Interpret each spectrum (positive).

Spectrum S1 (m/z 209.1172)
{(79.0543 140) [C6H7+ (C6H10O3 lost)]; (81.0336 135) [C5H5O+ (C7H12O2 lost)]; (81.0700 188) [C6H9+ (C6H8O3 lost)]; (85.0648 130) [C5H9O+ (C7H8O2 lost)]; (91.0542 200) [C7H7+ (C5H10O3 lost)]; (93.0698 347) [C7H9+ (C5H8O3 lost)]; (95.0490 146) [C6H7O+ (C6H10O2 lost)]; (95.0854 176) [C7H11+ (C5H6O3 lost)]; (97.0647 125) [C6H9O+ (C6H8O2 lost)]; (99.0440 756) [C5H7O2+ (C7H10O lost)]; (105.0698 212) [C8H9+ (C4H8O3 lost)]; (106.0412 211) [C7H6O+•]; (107.0854 499) [C8H11+ (C4H6O3 lost)]; (109.0647 549) [C7H9O+ (C5H8O2 lost)]; (119.0854 173) [C9H11+ (C3H6O3 lost)]; (121.0647 482) [C8H9O+ (C4H8O2 lost)]; (121.1010 274) [C9H13+ (C3H4O3 lost)]; (123.0804 312) [C8H11O+ (C4H6O2 lost)]; (125.0596 204) [C7H9O2+ (C5H8O lost)]; (131.0854 396) [C10H11+ (C2H6O3 lost)]; (133.1011 218) [C10H13+ (C2H4O3 lost)]; (135.0803 245); (135.1167 174) [C10H15+ (C2H2O3 lost)]; (145.1011 537) [C11H13+ (CH2O2 + H2O lost)]; (149.0597 532) [C9H9O2+ (C3H8O lost)]; (149.0961 1000) [C10H13O+ (C2H4O2 lost)]; (151.0753 990) [C9H11O2+ (C3H6O lost)]; (151.1115 363) [C10H15O+ (C2H2O2 lost)]; (163.1117 486) [C11H15O+ (CH2O2 lost)]; (167.1066 338) [C10H15O2+ (C2H2O lost)]; (173.0961 235) [C12H13O+ (2 H2O lost)]; (173.1324 129); (177.0545 485); (191.1065 633) [C12H15O2+ (H2O lost)]; (191.1428 130); (209.1171 680) [C12H17O3+ precursor]}
Result: The ion is C12H17O3+. (p = 1.00). RT 194 s.

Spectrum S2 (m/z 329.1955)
{(81.0700 164) [C6H9+]; (83.0491 94) [C5H7O+]; (93.0699 116) [C7H9+]; (95.0854 102) [C7H11+]; (97.0647 125) [C6H9O+]; (101.0597 152) [C5H9O2+]; (107.0856 167) [C8H11+]; (109.0644 87) [C7H9O+]; (109.1011 119) [C8H13+]; (111.0804 274) [C7H11O+]; (119.0855 91) [C9H11+]; (121.1010 170) [C9H13+]; (125.0959 391); (135.0805 127); (137.0960 459) [C9H13O+ (C8H16O5 lost)]; (139.0752 349) [C8H11O2+ (C9H18O4 lost)]; (139.1117 185) [C9H15O+ (C8H14O5 lost)]; (145.1010 93) [C11H13+ (C6H16O6 lost)]; (147.1166 99) [C11H15+ (C6H14O6 lost)]; (149.0960 850) [C10H13O+ (C7H16O5 lost)]; (153.0909 219) [C9H13O2+ (C8H16O4 lost)]; (155.1063 75) [C9H15O2+ (C8H14O4 lost)]; (163.1113 93) [C11H15O+ (C6H14O5 lost)]; (167.1066 1000) [C10H15O2+ (C7H14O4 lost)]; (177.0906 138) [C11H13O2+ (C6H16O4 lost)]; (185.1169 98) [C10H17O3+ (C7H12O3 lost)]; (191.1068 98); (195.1015 436) [C11H15O3+ (C6H14O3 lost)]; (233.1529 79) [C15H21O2+ (C2H8O4 lost)]; (257.1529 86) [C17H21O2+ (H8O4 lost)]; (263.1640 204) [C16H23O3+ (CH6O3 lost)]; (275.1642 324) [C17H23O3+ (3 H2O lost)]; (281.1738 107) [C16H25O4+ (CH4O2 lost)]; (293.1745 508) [C17H25O4+ (2 H2O lost)]; (311.1852 89) [C17H27O5+ (H2O lost)]; (329.1939 208) [C17H29O6+ precursor]}
Result: The ion is C17H29O6+. (p = 0.95). RT 197 s.

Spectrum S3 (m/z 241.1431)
{(79.0544 73) [C6H7+ (C7H14O4 lost)]; (81.0700 101) [C6H9+ (C7H12O4 lost)]; (83.0493 96) [C5H7O+ (C8H14O3 lost)]; (93.0698 253) [C7H9+ (C6H12O4 lost)]; (95.0854 605) [C7H11+ (C6H10O4 lost)]; (97.0647 105) [C6H9O+ (C7H12O3 lost)]; (99.0440 160) [C5H7O2+ (C8H14O2 lost)]; (101.0596 503) [C5H9O2+ (C8H12O2 lost)]; (105.0701 78) [C8H9+ (C5H12O4 lost)]; (107.0854 152) [C8H11+ (C5H10O4 lost)]; (109.0647 82) [C7H9O+ (C6H12O3 lost)]; (111.0802 64) [C7H11O+ (C6H10O3 lost)]; (119.0854 124) [C9H11+ (C4H10O4 lost)]; (121.0648 98) [C8H9O+ (C5H12O3 lost)]; (121.1011 1000) [C9H13+ (C4H8O4 lost)]; (123.0803 94) [C8H11O+ (C5H10O3 lost)]; (125.0957 67); (129.0544 265) [C6H9O3+ (C7H12O lost)]; (131.0856 121) [C10H11+ (C3H10O4 lost)]; (135.0801 65); (135.1167 91) [C10H15+ (C3H6O4 lost)]; (139.1116 430) [C9H15O+ (C4H6O3 lost)]; (145.1011 118) [C11H13+ (C2H8O4 lost)]; (149.0961 151) [C10H13O+ (C3H8O3 lost)]; (159.1169 66) [C12H15+ (CH6O4 lost)]; (163.1118 401) [C11H15O+ (C2H6O3 lost)]; (165.0909 113) [C10H13O2+ (C3H8O2 lost)]; (167.1064 60) [C10H15O2+ (C3H6O2 lost)]; (177.0907 90) [C11H13O2+ (C2H8O2 lost)]; (177.1273 94) [C12H17O+ (CH2O2 + H2O lost)]; (181.1221 727) [C11H17O2+ (C2H4O2 lost)]; (183.1005 59) [C10H15O3+ (C3H6O lost)]; (195.1015 59) [C11H15O3+ (C2H6O lost)]; (205.1223 214) [C13H17O2+ (2 H2O lost)]; (223.1325 250) [C13H19O3+ (H2O lost)]; (241.1422 241) [C13H21O4+ precursor]}
Result: The ion is C13H21O4+. (p = 0.99). RT 198 s.

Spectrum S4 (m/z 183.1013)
{(79.0544 33); (81.0700 198) [C6H9+ (C4H6O3 lost)]; (91.0542 31); (93.0698 49) [C7H9+ (C3H6O3 lost)]; (95.0491 116) [C6H7O+ (C4H8O2 lost)]; (95.0854 40) [C7H11+ (C3H4O3 lost)]; (97.0648 26); (99.0440 80) [C5H7O2+ (C5H8O lost)]; (109.0647 767) [C7H9O+ (C3H6O2 lost)]; (109.1012 17); (119.0490 28); (119.0856 30); (123.0439 110) [C7H7O2+ (C3H8O lost)]; (123.0803 75) [C8H11O+ (C2H4O2 lost)]; (125.0596 50) [C7H9O2+ (C3H6O lost)]; (127.0751 25); (137.0596 1000) [C8H9O2+ (C2H6O lost)]; (137.0956 45) [C9H13O+ (CH2O2 lost)]; (137.1320 21); (140.0467 30); (141.0910 11); (147.0805 22); (155.0701 46) [C8H11O3+ (C2H4 lost)]; (155.1063 19); (165.0909 61) [C10H13O2+ (H2O lost)]; (183.1016 93) [C10H15O3+ precursor]}
Result: The ion is C10H15O3+. (p = 1.00). RT 199 s.

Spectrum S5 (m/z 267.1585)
{(81.0699 232) [C6H9+ (C9H14O4 lost)]; (85.0649 222) [C5H9O+ (C10H14O3 lost)]; (93.0698 294) [C7H9+ (C8H14O4 lost)]; (95.0491 260) [C6H7O+ (C9H16O3 lost)]; (95.0854 292) [C7H11+ (C8H12O4 lost)]; (97.0648 242) [C6H9O+ (C9H14O3 lost)]; (99.0439 400) [C5H7O2+ (C10H16O2 lost)]; (105.0698 205) [C8H9+ (C7H14O4 lost)]; (107.0856 336) [C8H11+ (C7H12O4 lost)]; (109.0646 310) [C7H9O+ (C8H14O3 lost)]; (119.0855 185) [C9H11+ (C6H12O4 lost)]; (121.0647 195) [C8H9O+ (C7H14O3 lost)]; (121.1010 258) [C9H13+ (C6H10O4 lost)]; (123.0802 389) [C8H11O+ (C7H12O3 lost)]; (125.0595 312) [C7H9O2+ (C8H14O2 lost)]; (125.0956 304); (133.1008 206) [C10H13+ (C5H10O4 lost)]; (135.0804 283); (139.0752 215) [C8H11O2+ (C7H12O2 lost)]; (145.1011 260) [C11H13+ (C4H10O4 lost)]; (147.1168 173) [C11H15+ (C4H8O4 lost)]; (149.0963 289) [C10H13O+ (C5H10O3 lost)]; (151.0753 175) [C9H11O2+ (C6H12O2 lost)]; (161.0962 198) [C11H13O+ (C4H10O3 lost)]; (163.1116 240) [C11H15O+ (C4H8O3 lost)]; (167.1067 179) [C10H15O2+ (C5H8O2 lost)]; (171.1169 187) [C13H15+ (C2H8O4 lost)]; (181.0857 214) [C10H13O3+ (C5H10O lost)]; (181.1218 216) [C11H17O2+ (C4H6O2 lost)]; (189.1271 268) [C13H17O+ (C2H6O3 lost)]; (191.1062 343) [C12H15O2+ (C3H8O2 lost)]; (207.1379 202) [C13H19O2+ (C2H4O2 lost)]; (209.1168 586) [C12H17O3+ (C3H6O lost)]; (231.1372 378) [C15H19O2+ (2 H2O lost)]; (249.1486 505) [C15H21O3+ (H2O lost)]; (267.1568 1000) [C15H23O4+ precursor]}
Result: The ion is C15H23O4+. (p = 1.00). RT 201 s.

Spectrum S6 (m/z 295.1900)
{(81.0700 324) [C6H9+]; (93.0699 621) [C7H9+]; (95.0491 285) [C6H7O+]; (95.0855 610) [C7H11+]; (97.0646 363) [C6H9O+ (C11H18O3 lost)]; (99.0440 545) [C5H7O2+ (C12H20O2 lost)]; (99.0804 267) [C6H11O+ (C11H16O3 lost)]; (105.0698 361) [C8H9+ (C9H18O4 lost)]; (107.0854 575) [C8H11+ (C9H16O4 lost)]; (109.0647 696) [C7H9O+ (C10H18O3 lost)]; (109.1011 475) [C8H13+ (C9H14O4 lost)]; (111.0804 504) [C7H11O+ (C10H16O3 lost)]; (119.0853 445) [C9H11+ (C8H16O4 lost)]; (121.1012 394) [C9H13+ (C8H14O4 lost)]; (123.0803 566) [C8H11O+ (C9H16O3 lost)]; (125.0597 764) [C7H9O2+ (C10H18O2 lost)]; (125.0961 368); (127.0749 286) [C7H11O2+ (C10H16O2 lost)]; (127.1117 376) [C8H15O+ (C9H12O3 lost)]; (133.1012 411) [C10H13+ (C7H14O4 lost)]; (135.0802 927); (137.0961 426) [C9H13O+ (C8H14O3 lost)]; (147.1166 297) [C11H15+ (C6H12O4 lost)]; (149.0962 395) [C10H13O+ (C7H14O3 lost)]; (151.1120 286) [C10H15O+ (C7H12O3 lost)]; (153.0910 1000) [C9H13O2+ (C8H14O2 lost)]; (159.1167 423) [C12H15+ (C5H12O4 lost)]; (165.0907 272) [C10H13O2+ (C7H14O2 lost)]; (165.1273 319) [C11H17O+ (C6H10O3 lost)]; (191.1061 287) [C12H15O2+ (C5H12O2 lost)]; (193.1223 530) [C12H17O2+ (C5H10O2 lost)]; (209.1171 744) [C12H17O3+ (C5H10O lost)]; (211.1328 352) [C12H19O3+ (C5H8O lost)]; (259.1688 330) [C17H23O2+ (2 H2O lost)]; (277.1799 650) [C17H25O3+ (H2O lost)]; (295.1886 708) [C17H27O4+ precursor]}
Result: The ion is C17H27O4+. (p = 1.00). RT 201 s.

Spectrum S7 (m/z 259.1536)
{(79.0543 142) [C6H7+ (C7H16O5 lost)]; (81.0699 376) [C6H9+ (C7H14O5 lost)]; (83.0492 99) [C5H7O+ (C8H16O4 lost)]; (83.0856 15); (91.0541 16); (93.0698 373) [C7H9+ (C6H14O5 lost)]; (95.0854 175) [C7H11+ (C6H12O5 lost)]; (97.0648 194) [C6H9O+ (C7H14O4 lost)]; (97.1011 256) [C7H13+ (C6H10O5 lost)]; (101.0598 28); (105.0697 23); (107.0855 95) [C8H11+ (C5H12O5 lost)]; (111.1167 139) [C8H15+ (C5H8O5 lost)]; (119.0853 44) [C9H11+ (C4H12O5 lost)]; (121.0645 23); (121.1010 853) [C9H13+ (C4H10O5 lost)]; (123.0802 18); (131.0855 87) [C10H11+ (C3H12O5 lost)]; (135.0802 17); (139.1116 1000) [C9H15O+ (C4H8O4 lost)]; (145.1013 18); (149.0959 121) [C10H13O+ (C3H10O4 lost)]; (157.1014 32); (157.1224 36); (159.1171 17); (167.1063 47) [C10H15O2+ (C3H8O3 lost)]; (171.1164 19); (173.0956 23); (185.1171 130) [C10H17O3+ (C3H6O2 lost)]; (199.1110 23); (199.1477 34); (201.1270 15); (203.1275 821) [C10H19O4+ (C3H4O lost)]; (215.1276 19); (241.1400 34); (259.1531 762) [C13H23O5+ precursor]}
Result: Tentative composition C13H23O5+. (p = 0.88). RT 203 s.
Ranked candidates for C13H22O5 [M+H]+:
10-(oxiran-2-ylmethoxy)-10-oxodecanoic acid, O=C(O)CCCCCCCCC(=O)OCC1CO1 0.25
something else 0.75

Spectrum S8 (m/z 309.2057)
{(81.0699 335) [C6H9+]; (83.0492 248) [C5H7O+]; (93.0699 526) [C7H9+]; (95.0489 282) [C6H7O+]; (95.0855 344) [C7H11+]; (97.0648 302) [C6H9O+]; (99.0440 1000) [C5H7O2+]; (99.0803 264) [C6H11O+]; (101.0597 303) [C5H9O2+]; (107.0855 592) [C8H11+]; (109.0647 583) [C7H9O+]; (109.1010 241) [C8H13+]; (111.0803 340) [C7H11O+ (C11H18O3 lost)]; (119.0854 388) [C9H11+ (C9H18O4 lost)]; (121.0646 303) [C8H9O+ (C10H20O3 lost)]; (121.1011 592) [C9H13+ (C9H16O4 lost)]; (123.0803 608) [C8H11O+ (C10H18O3 lost)]; (125.0596 296) [C7H9O2+ (C11H20O2 lost)]; (125.0961 440); (127.0752 499) [C7H11O2+ (C11H18O2 lost)]; (127.1116 330) [C8H15O+ (C10H14O3 lost)]; (133.1009 226) [C10H13+ (C8H16O4 lost)]; (135.0803 367); (137.0959 225) [C9H13O+ (C9H16O3 lost)]; (139.0752 721) [C8H11O2+ (C10H18O2 lost)]; (145.1013 375) [C11H13+ (C7H16O4 lost)]; (149.0961 371) [C10H13O+ (C8H16O3 lost)]; (153.0909 271) [C9H13O2+ (C9H16O2 lost)]; (163.1116 541) [C11H15O+ (C7H14O3 lost)]; (165.0910 389) [C10H13O2+ (C8H16O2 lost)]; (205.1221 557) [C13H17O2+ (C5H12O2 lost)]; (273.1485 435); (273.1847 404) [C18H25O2+ (2 H2O lost)]; (291.1589 445); (291.1952 623) [C18H27O3+ (H2O lost)]; (309.2053 281) [C18H29O4+ precursor]}
Result: The ion is C18H29O4+. (p = 1.00). RT 204 s.

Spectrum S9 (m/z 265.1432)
{(83.0491 44) [C5H7O+ (C10H14O3 lost)]; (93.0698 74) [C7H9+ (C8H12O4 lost)]; (95.0491 92) [C6H7O+ (C9H14O3 lost)]; (95.0854 46) [C7H11+ (C8H10O4 lost)]; (97.0647 52) [C6H9O+ (C9H12O3 lost)]; (99.0440 222) [C5H7O2+ (C10H14O2 lost)]; (101.0596 71) [C5H9O2+ (C10H12O2 lost)]; (105.0699 52) [C8H9+ (C7H12O4 lost)]; (107.0853 57) [C8H11+ (C7H10O4 lost)]; (109.0648 93) [C7H9O+ (C8H12O3 lost)]; (119.0854 81) [C9H11+ (C6H10O4 lost)]; (121.0647 87) [C8H9O+ (C7H12O3 lost)]; (121.1009 41) [C9H13+ (C6H8O4 lost)]; (123.0802 72) [C8H11O+ (C7H10O3 lost)]; (125.0596 43) [C7H9O2+ (C8H12O2 lost)]; (135.0803 90); (137.0960 63) [C9H13O+ (C6H8O3 lost)]; (145.1011 76) [C11H13+ (C4H8O4 lost)]; (147.0803 89) [C10H11O+ (C5H10O3 lost)]; (149.0959 71) [C10H13O+ (C5H8O3 lost)]; (159.1166 69) [C12H15+ (C3H6O4 lost)]; (161.0960 94) [C11H13O+ (C4H8O3 lost)]; (163.1116 75) [C11H15O+ (C4H6O3 lost)]; (165.0908 120) [C10H13O2+ (C5H8O2 lost)]; (167.1064 100) [C10H15O2+ (C5H6O2 lost)]; (177.1273 58) [C12H17O+ (C3H4O3 lost)]; (187.1115 152) [C13H15O+ (C2H6O3 lost)]; (189.0906 45) [C12H13O2+ (C3H8O2 lost)]; (201.1270 44) [C14H17O+ (CH2O2 + H2O lost)]; (205.1222 408) [C13H17O2+ (C2H4O2 lost)]; (207.1015 74) [C12H15O3+ (C3H6O lost)]; (219.1382 48) [C14H19O2+ (CH2O2 lost)]; (223.1327 71) [C13H19O3+ (C2H2O lost)]; (229.1225 87) [C15H17O2+ (2 H2O lost)]; (247.1326 437) [C15H19O3+ (H2O lost)]; (265.1430 1000) [C15H21O4+ precursor]}
Result: The ion is C15H21O4+. (p = 1.00). RT 204 s.

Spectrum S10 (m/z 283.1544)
{(83.0492 70) [C5H7O+]; (93.0698 87) [C7H9+ (C8H14O5 lost)]; (95.0490 71) [C6H7O+ (C9H16O4 lost)]; (95.0855 87) [C7H11+ (C8H12O5 lost)]; (97.0647 69) [C6H9O+ (C9H14O4 lost)]; (99.0439 689) [C5H7O2+ (C10H16O3 lost)]; (101.0596 441) [C5H9O2+ (C10H14O3 lost)]; (107.0853 73) [C8H11+ (C7H12O5 lost)]; (109.0648 131) [C7H9O+ (C8H14O4 lost)]; (111.0803 84) [C7H11O+ (C8H12O4 lost)]; (119.0854 75) [C9H11+ (C6H12O5 lost)]; (121.0648 56) [C8H9O+ (C7H14O4 lost)]; (123.0802 71) [C8H11O+ (C7H12O4 lost)]; (125.0596 62) [C7H9O2+ (C8H14O3 lost)]; (129.0544 95) [C6H9O3+ (C9H14O2 lost)]; (137.0959 205) [C9H13O+ (C6H10O4 lost)]; (139.0752 66) [C8H11O2+ (C7H12O3 lost)]; (145.1009 91) [C11H13+ (C4H10O5 lost)]; (147.0803 90) [C10H11O+ (C5H12O4 lost)]; (149.0960 69) [C10H13O+ (C5H10O4 lost)]; (159.1166 65) [C12H15+ (C3H8O5 lost)]; (161.0962 72) [C11H13O+ (C4H10O4 lost)]; (163.1116 134) [C11H15O+ (C4H8O4 lost)]; (165.0908 149) [C10H13O2+ (C5H10O3 lost)]; (167.1065 78) [C10H15O2+ (C5H8O3 lost)]; (183.1016 123) [C10H15O3+ (C5H8O2 lost)]; (187.1115 180) [C13H15O+ (C2H8O4 lost)]; (189.0905 58) [C12H13O2+ (C3H10O3 lost)]; (205.1221 645) [C13H17O2+ (C2H6O3 lost)]; (207.1013 61) [C12H15O3+ (C3H8O2 lost)]; (219.1381 51) [C14H19O2+ (CH2O2 + H2O lost)]; (223.1327 591) [C13H19O3+ (C2H4O2 lost)]; (229.1221 112) [C15H17O2+ (3 H2O lost)]; (247.1327 575) [C15H19O3+ (2 H2O lost)]; (265.1431 1000) [C15H21O4+ (H2O lost)]; (283.1530 148) [C15H23O5+ precursor]}
Result: The ion is C15H23O5+. (p = 1.00). RT 206 s.

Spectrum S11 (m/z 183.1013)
{(79.0543 81) [C6H7+ (C4H8O3 lost)]; (81.0699 246) [C6H9+ (C4H6O3 lost)]; (83.0493 80) [C5H7O+ (C5H8O2 lost)]; (85.0282 88) [C4H5O2+ (C6H10O lost)]; (85.0649 46) [C5H9O+ (C5H6O2 lost)]; (91.0542 82) [C7H7+ (C3H8O3 lost)]; (93.0698 309) [C7H9+ (C3H6O3 lost)]; (95.0491 889) [C6H7O+ (C4H8O2 lost)]; (95.0854 457) [C7H11+ (C3H4O3 lost)]; (97.0647 359) [C6H9O+ (C4H6O2 lost)]; (99.0440 745) [C5H7O2+ (C5H8O lost)]; (99.0804 46) [C6H11O+ (C4H4O2 lost)]; (101.0596 58) [C5H9O2+ (C5H6O lost)]; (105.0698 84) [C8H9+ (C2H6O3 lost)]; (107.0854 54) [C8H11+ (C2H4O3 lost)]; (109.0647 258) [C7H9O+ (C3H6O2 lost)]; (109.1010 225) [C8H13+ (C2H2O3 lost)]; (111.0438 46) [C6H7O2+ (C4H8O lost)]; (119.0855 310) [C9H11+ (CH2O2 + H2O lost)]; (121.1010 57) [C9H13+ (CH2O3 lost)]; (123.0440 798) [C7H7O2+ (C3H8O lost)]; (123.0802 832) [C8H11O+ (C2H4O2 lost)]; (125.0596 780) [C7H9O2+ (C3H6O lost)]; (127.0753 125) [C7H11O2+ (C3H4O lost)]; (133.0287 43); (137.0598 106) [C8H9O2+ (C2H6O lost)]; (137.0959 607) [C9H13O+ (CH2O2 lost)]; (137.1321 136); (140.0465 240) [C7H8O3+•]; (141.0910 104) [C8H13O2+ (C2H2O lost)]; (147.0802 361) [C10H11O+ (2 H2O lost)]; (155.0704 333) [C8H11O3+ (C2H4 lost)]; (155.1064 262) [C9H15O2+ (CO lost)]; (165.0909 1000) [C10H13O2+ (H2O lost)]; (165.1275 50); (183.1015 647) [C10H15O3+ precursor]}
Result: The ion is C10H15O3+. (p = 1.00). RT 207 s.

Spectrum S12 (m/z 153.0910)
{(79.0543 133) [C6H7+ (C3H6O2 lost)]; (81.0700 69) [C6H9+ (C3H4O2 lost)]; (83.0491 17); (83.0855 29); (85.0286 17); (91.0542 51) [C7H7+ (C2H6O2 lost)]; (93.0335 12); (93.0698 263) [C7H9+ (C2H4O2 lost)]; (95.0490 127) [C6H7O+ (C3H6O lost)]; (95.0855 12); (97.0647 17); (97.1010 18); (107.0491 11); (107.0854 237) [C8H11+ (CH2O2 lost)]; (109.0647 123) [C7H9O+ (C2H4O lost)]; (111.0441 46) [C6H7O2+ (C3H6 lost)]; (111.0803 1000) [C7H11O+ (C2H2O lost)]; (117.0697 44) [C9H9+ (2 H2O lost)]; (125.0597 36); (125.0959 120); (135.0803 250); (135.1161 18); (153.0909 812) [C9H13O2+ precursor]}
Result: The ion is C9H13O2+. (p = 1.00). RT 208 s.

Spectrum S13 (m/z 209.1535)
{(81.0336 74) [C5H5O+ (C8H16O lost)]; (81.0700 74) [C6H9+ (C7H12O2 lost)]; (83.0492 46) [C5H7O+ (C8H14O lost)]; (93.0698 131) [C7H9+ (C6H12O2 lost)]; (95.0491 92) [C6H7O+ (C7H14O lost)]; (95.0854 103) [C7H11+ (C6H10O2 lost)]; (99.0440 227) [C5H7O2+ (C8H14 lost)]; (99.0803 95) [C6H11O+ (C7H10O lost)]; (105.0698 64) [C8H9+ (C5H12O2 lost)]; (107.0854 169) [C8H11+ (C5H10O2 lost)]; (109.0647 153) [C7H9O+ (C6H12O lost)]; (109.1012 78) [C8H13+ (C5H8O2 lost)]; (111.0804 63) [C7H11O+ (C6H10O lost)]; (119.0854 72) [C9H11+ (C4H10O2 lost)]; (121.0648 73) [C8H9O+ (C5H12O lost)]; (121.1010 185) [C9H13+ (C4H8O2 lost)]; (123.0803 162) [C8H11O+ (C5H10O lost)]; (123.1167 67) [C9H15+ (C4H6O2 lost)]; (131.0854 55) [C10H11+ (C3H10O2 lost)]; (133.1011 139) [C10H13+ (C3H8O2 lost)]; (135.0803 63); (135.1168 77) [C10H15+ (C3H6O2 lost)]; (137.0961 42) [C9H13O+ (C4H8O lost)]; (145.1012 74) [C11H13+ (C2H8O2 lost)]; (147.1167 54) [C11H15+ (C2H6O2 lost)]; (149.0597 70); (149.0960 149) [C10H13O+ (C3H8O lost)]; (149.1324 130) [C11H17+ (C2H4O2 lost)]; (151.1117 224) [C10H15O+ (C3H6O lost)]; (153.0909 112) [C9H13O2+ (C4H8 lost)]; (163.1116 62) [C11H15O+ (C2H6O lost)]; (165.1273 1000) [C11H17O+ (C2H4O lost)]; (173.1323 80) [C13H17+ (2 H2O lost)]; (177.0546 48); (191.1428 85) [C13H19O+ (H2O lost)]; (209.1535 513) [C13H21O2+ precursor]}
Result: The ion is C13H21O2+. (p = 1.00). RT 209 s.

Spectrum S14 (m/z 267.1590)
{(81.0336 333) [C5H5O+ (C10H18O3 lost)]; (81.0699 252) [C6H9+ (C9H14O4 lost)]; (85.0647 204) [C5H9O+ (C10H14O3 lost)]; (93.0697 331) [C7H9+ (C8H14O4 lost)]; (95.0491 323) [C6H7O+ (C9H16O3 lost)]; (95.0854 264) [C7H11+ (C8H12O4 lost)]; (97.0648 230) [C6H9O+ (C9H14O3 lost)]; (99.0440 336) [C5H7O2+ (C10H16O2 lost)]; (105.0700 220) [C8H9+ (C7H14O4 lost)]; (107.0855 240) [C8H11+ (C7H12O4 lost)]; (109.0649 262) [C7H9O+ (C8H14O3 lost)]; (109.1012 167) [C8H13+ (C7H10O4 lost)]; (111.0803 220) [C7H11O+ (C8H12O3 lost)]; (119.0853 270) [C9H11+ (C6H12O4 lost)]; (121.0647 200) [C8H9O+ (C7H14O3 lost)]; (121.1011 254) [C9H13+ (C6H10O4 lost)]; (123.0803 322) [C8H11O+ (C7H12O3 lost)]; (125.0959 176); (133.1012 204) [C10H13+ (C5H10O4 lost)]; (135.0804 182); (139.0751 234) [C8H11O2+ (C7H12O2 lost)]; (145.1009 215) [C11H13+ (C4H10O4 lost)]; (147.0804 175) [C10H11O+ (C5H12O3 lost)]; (147.1167 189) [C11H15+ (C4H8O4 lost)]; (149.0961 324) [C10H13O+ (C5H10O3 lost)]; (151.0754 196) [C9H11O2+ (C6H12O2 lost)]; (163.1118 216) [C11H15O+ (C4H8O3 lost)]; (167.1065 236) [C10H15O2+ (C5H8O2 lost)]; (181.1220 190) [C11H17O2+ (C4H6O2 lost)]; (189.1275 241) [C13H17O+ (C2H6O3 lost)]; (191.1065 193) [C12H15O2+ (C3H8O2 lost)]; (207.1385 189) [C13H19O2+ (C2H4O2 lost)]; (209.1172 489) [C12H17O3+ (C3H6O lost)]; (231.1379 255) [C15H19O2+ (2 H2O lost)]; (249.1487 458) [C15H21O3+ (H2O lost)]; (267.1579 1000) [C15H23O4+ precursor]}
Result: The ion is C15H23O4+. (p = 1.00). RT 210 s.

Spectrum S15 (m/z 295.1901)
{(81.0700 362) [C6H9+]; (93.0698 395) [C7H9+]; (95.0855 535) [C7H11+]; (97.0647 326) [C6H9O+ (C11H18O3 lost)]; (99.0439 363) [C5H7O2+ (C12H20O2 lost)]; (101.0597 401) [C5H9O2+ (C12H18O2 lost)]; (105.0697 249) [C8H9+ (C9H18O4 lost)]; (107.0855 543) [C8H11+ (C9H16O4 lost)]; (109.0647 412) [C7H9O+ (C10H18O3 lost)]; (109.1011 524) [C8H13+ (C9H14O4 lost)]; (111.0803 600) [C7H11O+ (C10H16O3 lost)]; (119.0855 301) [C9H11+ (C8H16O4 lost)]; (121.1011 412) [C9H13+ (C8H14O4 lost)]; (123.0803 310) [C8H11O+ (C9H16O3 lost)]; (125.0596 526) [C7H9O2+ (C10H18O2 lost)]; (125.0959 707); (127.0751 321) [C7H11O2+ (C10H16O2 lost)]; (127.1115 285) [C8H15O+ (C9H12O3 lost)]; (133.1012 452) [C10H13+ (C7H14O4 lost)]; (135.0802 298); (137.0962 252) [C9H13O+ (C8H14O3 lost)]; (139.0753 441) [C8H11O2+ (C9H16O2 lost)]; (139.1117 311) [C9H15O+ (C8H12O3 lost)]; (145.1010 340) [C11H13+ (C6H14O4 lost)]; (149.0960 608) [C10H13O+ (C7H14O3 lost)]; (151.1116 791) [C10H15O+ (C7H12O3 lost)]; (153.0908 596) [C9H13O2+ (C8H14O2 lost)]; (159.1166 238) [C12H15+ (C5H12O4 lost)]; (167.1066 1000) [C10H15O2+ (C7H12O2 lost)]; (183.1014 246) [C10H15O3+ (C7H12O lost)]; (191.1061 269) [C12H15O2+ (C5H12O2 lost)]; (195.1014 794) [C11H15O3+ (C6H12O lost)]; (209.1171 714) [C12H17O3+ (C5H10O lost)]; (259.1692 417) [C17H23O2+ (2 H2O lost)]; (277.1797 814) [C17H25O3+ (H2O lost)]; (295.1889 844) [C17H27O4+ precursor]}
Result: The ion is C17H27O4+. (p = 0.99). RT 210 s.

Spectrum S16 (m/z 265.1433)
{(85.0649 113) [C5H9O+ (C10H12O3 lost)]; (93.0698 184) [C7H9+ (C8H12O4 lost)]; (95.0490 87) [C6H7O+ (C9H14O3 lost)]; (95.0854 111) [C7H11+ (C8H10O4 lost)]; (99.0440 388) [C5H7O2+ (C10H14O2 lost)]; (101.0597 76) [C5H9O2+ (C10H12O2 lost)]; (105.0698 94) [C8H9+ (C7H12O4 lost)]; (107.0854 73) [C8H11+ (C7H10O4 lost)]; (109.0647 167) [C7H9O+ (C8H12O3 lost)]; (119.0856 114) [C9H11+ (C6H10O4 lost)]; (121.0646 88) [C8H9O+ (C7H12O3 lost)]; (121.1011 79) [C9H13+ (C6H8O4 lost)]; (123.0803 233) [C8H11O+ (C7H10O3 lost)]; (127.0388 72) [C6H7O3+ (C9H14O lost)]; (131.0855 77) [C10H11+ (C5H10O4 lost)]; (135.0803 117); (137.0958 87) [C9H13O+ (C6H8O3 lost)]; (145.1011 144) [C11H13+ (C4H8O4 lost)]; (147.0804 94) [C10H11O+ (C5H10O3 lost)]; (149.0960 112) [C10H13O+ (C5H8O3 lost)]; (159.0807 73) [C11H11O+ (C4H10O3 lost)]; (159.1167 143) [C12H15+ (C3H6O4 lost)]; (161.0961 141) [C11H13O+ (C4H8O3 lost)]; (163.1117 110) [C11H15O+ (C4H6O3 lost)]; (165.0909 222) [C10H13O2+ (C5H8O2 lost)]; (177.1270 70) [C12H17O+ (C3H4O3 lost)]; (183.1012 77) [C10H15O3+ (C5H6O lost)]; (187.1116 200) [C13H15O+ (C2H6O3 lost)]; (189.0908 127) [C12H13O2+ (C3H8O2 lost)]; (201.1273 103) [C14H17O+ (CH2O2 + H2O lost)]; (205.1222 486) [C13H17O2+ (C2H4O2 lost)]; (207.1015 136) [C12H15O3+ (C3H6O lost)]; (219.1380 112) [C14H19O2+ (CH2O2 lost)]; (229.1223 113) [C15H17O2+ (2 H2O lost)]; (247.1326 293) [C15H19O3+ (H2O lost)]; (265.1431 1000) [C15H21O4+ precursor]}
Result: The ion is C15H21O4+. (p = 1.00). RT 210 s.

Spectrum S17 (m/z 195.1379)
{(79.0544 284) [C6H7+ (C6H12O2 lost)]; (81.0700 798) [C6H9+ (C6H10O2 lost)]; (83.0491 207) [C5H7O+ (C7H12O lost)]; (85.0283 144) [C4H5O2+ (C8H14 lost)]; (85.0649 495) [C5H9O+ (C7H10O lost)]; (91.0541 178) [C7H7+ (C5H12O2 lost)]; (93.0698 779) [C7H9+ (C5H10O2 lost)]; (95.0492 158) [C6H7O+ (C6H12O lost)]; (95.0853 321) [C7H11+ (C5H8O2 lost)]; (97.0646 211) [C6H9O+ (C6H10O lost)]; (101.0597 447) [C5H9O2+ (C7H10 lost)]; (105.0700 231) [C8H9+ (C4H10O2 lost)]; (107.0492 262) [C7H7O+ (C5H12O lost)]; (107.0854 920) [C8H11+ (C4H8O2 lost)]; (109.0647 314) [C7H9O+ (C5H10O lost)]; (111.0805 161) [C7H11O+ (C5H8O lost)]; (119.0857 236) [C9H11+ (C3H8O2 lost)]; (121.0646 262) [C8H9O+ (C4H10O lost)]; (121.1010 574) [C9H13+ (C3H6O2 lost)]; (125.0960 229); (131.0854 255) [C10H11+ (C2H8O2 lost)]; (133.1010 256) [C10H13+ (C2H6O2 lost)]; (135.0802 788); (135.1166 1000) [C10H15+ (C2H4O2 lost)]; (137.0960 275) [C9H13O+ (C3H6O lost)]; (149.0600 231); (149.0959 551) [C10H13O+ (C2H6O lost)]; (149.1324 376) [C11H17+ (CH2O2 lost)]; (151.1118 266) [C10H15O+ (C2H4O lost)]; (153.0909 356) [C9H13O2+ (C3H6 lost)]; (159.1168 580) [C12H15+ (2 H2O lost)]; (167.0706 169); (167.1066 191) [C10H15O2+ (C2H4 lost)]; (177.0906 213); (177.1271 598) [C12H17O+ (H2O lost)]; (195.1378 648) [C12H19O2+ precursor]}
Result: The ion is C12H19O2+. (p = 1.00). RT 211 s.

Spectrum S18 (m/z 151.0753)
{(79.0543 53) [C6H7+ (C3H4O2 lost)]; (81.0699 32); (91.0542 20); (93.0698 25); (95.0490 20); (95.0854 122) [C7H11+ (C2O2 lost)]; (105.0698 276) [C8H9+ (CH2O2 lost)]; (107.0853 19); (109.0647 14); (123.0802 1000) [C8H11O+ (CO lost)]; (133.0646 42) [C9H9O+ (H2O lost)]; (151.0752 105) [C9H11O2+ precursor]}
Result: The ion is C9H11O2+. (p = 1.00). RT 212 s.

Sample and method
Study organism: Homo sapiens
Instrument: Q Exactive
Study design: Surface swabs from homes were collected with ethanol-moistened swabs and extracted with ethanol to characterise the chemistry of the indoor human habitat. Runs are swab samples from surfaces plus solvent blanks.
Extract: ethanol
Setting: house
Material: surface swab
Data set: Homechem LCMS data
Accession: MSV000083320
